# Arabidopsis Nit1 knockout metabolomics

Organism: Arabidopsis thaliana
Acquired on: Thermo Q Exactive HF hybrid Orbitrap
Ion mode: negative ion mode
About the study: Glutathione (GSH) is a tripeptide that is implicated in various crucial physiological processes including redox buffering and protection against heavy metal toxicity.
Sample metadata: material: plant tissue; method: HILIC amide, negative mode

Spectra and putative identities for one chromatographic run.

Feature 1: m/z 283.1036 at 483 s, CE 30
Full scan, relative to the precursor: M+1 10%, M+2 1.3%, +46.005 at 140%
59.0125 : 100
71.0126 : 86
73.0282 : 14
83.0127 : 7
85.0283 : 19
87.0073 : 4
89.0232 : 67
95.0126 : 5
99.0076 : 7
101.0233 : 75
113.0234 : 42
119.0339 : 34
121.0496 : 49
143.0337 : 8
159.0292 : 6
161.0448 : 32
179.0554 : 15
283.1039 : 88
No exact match. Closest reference: Trehalose, OCC1OC(OC2OC(CO)C(O)C(O)C2O)C(O)C(O)C1O ([M-H]- 341.1089), shifted by -58.0055 (-C2H2O2). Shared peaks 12, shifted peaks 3. Formula C10H20O9, [M-H]-.

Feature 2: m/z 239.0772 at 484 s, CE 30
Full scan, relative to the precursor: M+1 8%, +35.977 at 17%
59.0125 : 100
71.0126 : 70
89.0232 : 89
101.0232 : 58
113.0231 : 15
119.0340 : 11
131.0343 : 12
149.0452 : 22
The ion is C8H15O8-. Estimated probability 0.99.

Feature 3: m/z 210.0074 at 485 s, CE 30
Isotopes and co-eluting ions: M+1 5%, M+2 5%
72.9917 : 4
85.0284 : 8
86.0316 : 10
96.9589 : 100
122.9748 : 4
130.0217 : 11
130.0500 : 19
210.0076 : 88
Likely formula C5H9NO6S ([M-H]-, ion C5H8NO6S-). Estimated probability 0.72.

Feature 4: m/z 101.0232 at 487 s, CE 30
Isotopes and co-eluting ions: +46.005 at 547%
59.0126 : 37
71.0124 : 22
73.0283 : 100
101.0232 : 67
The ion is C4H5O3-. Estimated probability 0.91.

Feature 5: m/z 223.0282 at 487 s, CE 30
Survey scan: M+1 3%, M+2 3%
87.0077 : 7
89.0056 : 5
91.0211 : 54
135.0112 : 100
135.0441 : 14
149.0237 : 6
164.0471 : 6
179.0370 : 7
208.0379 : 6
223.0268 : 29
Likely formula C7H12O6S ([M-H]-, ion C7H11O6S-). Estimated probability 0.91.
Ranked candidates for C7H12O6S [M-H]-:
- O=C(O)C(O)CCSCC(O)C(=O)O (in silico) (14%)
- not listed (86%)

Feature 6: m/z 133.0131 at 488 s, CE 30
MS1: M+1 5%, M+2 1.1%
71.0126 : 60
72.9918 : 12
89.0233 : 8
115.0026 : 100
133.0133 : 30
The ion is C4H5O5-. Estimated probability 0.92.

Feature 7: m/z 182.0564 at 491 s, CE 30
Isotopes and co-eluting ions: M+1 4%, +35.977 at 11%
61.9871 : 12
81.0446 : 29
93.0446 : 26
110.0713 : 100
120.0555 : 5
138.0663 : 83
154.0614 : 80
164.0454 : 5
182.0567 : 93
The ion is C7H8N3O3-. Class: Carboxylic acids and derivatives. Estimated probability 1.00.

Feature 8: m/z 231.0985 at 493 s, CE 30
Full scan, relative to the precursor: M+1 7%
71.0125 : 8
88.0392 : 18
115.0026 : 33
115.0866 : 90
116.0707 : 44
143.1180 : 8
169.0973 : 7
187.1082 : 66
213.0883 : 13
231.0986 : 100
The ion is C9H15N2O5-. Class: Carboxylic acids and derivatives. Estimated probability 1.00.

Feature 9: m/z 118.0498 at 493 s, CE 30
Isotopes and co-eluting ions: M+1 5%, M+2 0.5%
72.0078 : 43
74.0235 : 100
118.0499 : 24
Likely formula C4H9NO3 ([M-H]-, ion C4H8NO3-). Estimated probability 0.91.
Ranked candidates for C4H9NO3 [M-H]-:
- threonine, CC(O)C(N)C(=O)O (25%)
- 2,3-dihydroxybutanamide, CC(O)C(O)C(N)=O (16%)
- O-methylserine, COCC(N)C(=O)O (9%)
- not listed (50%)

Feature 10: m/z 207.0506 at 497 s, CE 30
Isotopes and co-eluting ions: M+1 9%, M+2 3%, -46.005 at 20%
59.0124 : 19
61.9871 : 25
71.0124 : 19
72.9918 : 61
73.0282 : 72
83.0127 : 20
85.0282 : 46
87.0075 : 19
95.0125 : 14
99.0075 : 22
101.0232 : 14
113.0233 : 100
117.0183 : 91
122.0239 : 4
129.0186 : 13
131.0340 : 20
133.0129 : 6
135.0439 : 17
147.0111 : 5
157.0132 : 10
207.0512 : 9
The ion is C7H11O7-. Estimated probability 1.00.

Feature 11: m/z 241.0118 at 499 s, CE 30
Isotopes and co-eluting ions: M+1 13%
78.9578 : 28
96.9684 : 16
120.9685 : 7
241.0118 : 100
Likely formula C6H11O8P ([M-H]-, ion C6H10O8P-). Estimated probability 0.99.
Ranked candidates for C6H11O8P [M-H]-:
- O=P1(O)OC2OC(C(O)CO)C(O)C2O1 (16%)
- Inositol cyclic phosphate, O=P1(O)OC2C(O)C(O)C(O)C(O)C2O1 (10%)
- O=P1(O)OC2OC(CO)C(O)C(O)C2O1 (6%)
- not listed (68%)

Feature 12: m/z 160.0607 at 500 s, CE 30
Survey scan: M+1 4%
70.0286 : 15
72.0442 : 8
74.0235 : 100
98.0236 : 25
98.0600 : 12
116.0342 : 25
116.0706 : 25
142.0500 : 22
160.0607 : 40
Level 3: C6H11NO4 | [M-H]- | CC(O)=NC(C(=O)O)C(C)O or isomer

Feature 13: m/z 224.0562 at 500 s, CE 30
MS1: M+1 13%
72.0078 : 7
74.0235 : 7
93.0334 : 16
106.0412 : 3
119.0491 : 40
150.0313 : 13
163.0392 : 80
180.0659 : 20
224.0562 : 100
The ion is C10H10NO5-. Class: Carboxylic acids and derivatives. Estimated probability 1.00.

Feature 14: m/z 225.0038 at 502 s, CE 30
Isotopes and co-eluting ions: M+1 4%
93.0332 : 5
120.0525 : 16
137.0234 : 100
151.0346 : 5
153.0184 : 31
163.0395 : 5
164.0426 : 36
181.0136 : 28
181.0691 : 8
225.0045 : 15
Likely formula C9H6O7 ([M-H]-, ion C9H5O7-). Estimated probability 0.97.

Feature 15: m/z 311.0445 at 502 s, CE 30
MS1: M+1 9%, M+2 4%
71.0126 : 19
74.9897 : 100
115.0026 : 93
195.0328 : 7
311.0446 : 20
Likely formula C10H16O9S ([M-H]-, ion C10H15O9S-). Estimated probability 0.97.
Ranked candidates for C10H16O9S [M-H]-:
- O=C(O)CC(SC1OC(CO)C(O)C(O)C1O)C(=O)O (in silico) (22%)
- not listed (78%)

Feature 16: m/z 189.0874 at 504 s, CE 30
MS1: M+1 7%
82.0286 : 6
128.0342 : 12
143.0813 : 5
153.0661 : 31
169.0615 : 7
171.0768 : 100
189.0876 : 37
The ion is C7H13N2O4-. Class: Carboxylic acids and derivatives. Estimated probability 1.00.

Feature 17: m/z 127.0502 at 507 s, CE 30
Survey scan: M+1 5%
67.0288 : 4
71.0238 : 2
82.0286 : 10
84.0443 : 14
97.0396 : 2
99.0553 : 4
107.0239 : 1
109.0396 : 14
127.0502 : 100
The ion is C5H7N2O2-. Estimated probability 1.00.

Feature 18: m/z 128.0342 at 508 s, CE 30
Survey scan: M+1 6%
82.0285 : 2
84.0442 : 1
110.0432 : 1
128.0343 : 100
The ion is C5H6NO3-. Estimated probability 0.92.

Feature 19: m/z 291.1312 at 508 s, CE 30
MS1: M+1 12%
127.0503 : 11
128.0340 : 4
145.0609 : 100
The ion is C10H19N4O6-. Class: Carboxylic acids and derivatives. Estimated probability 1.00.

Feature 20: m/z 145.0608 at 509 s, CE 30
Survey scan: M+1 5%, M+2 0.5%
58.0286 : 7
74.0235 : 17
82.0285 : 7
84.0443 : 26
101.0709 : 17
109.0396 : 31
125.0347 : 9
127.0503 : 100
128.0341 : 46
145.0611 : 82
Neutral formula C5H10N2O3 ([M-H]-); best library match Glutamine, SMILES N=C(O)CCC(N)C(=O)O. Could also be Ala-gly (CC(N)C(=O)NCC(=O)O). Compound class: Organic acids and derivatives / Carboxylic acids and derivatives.
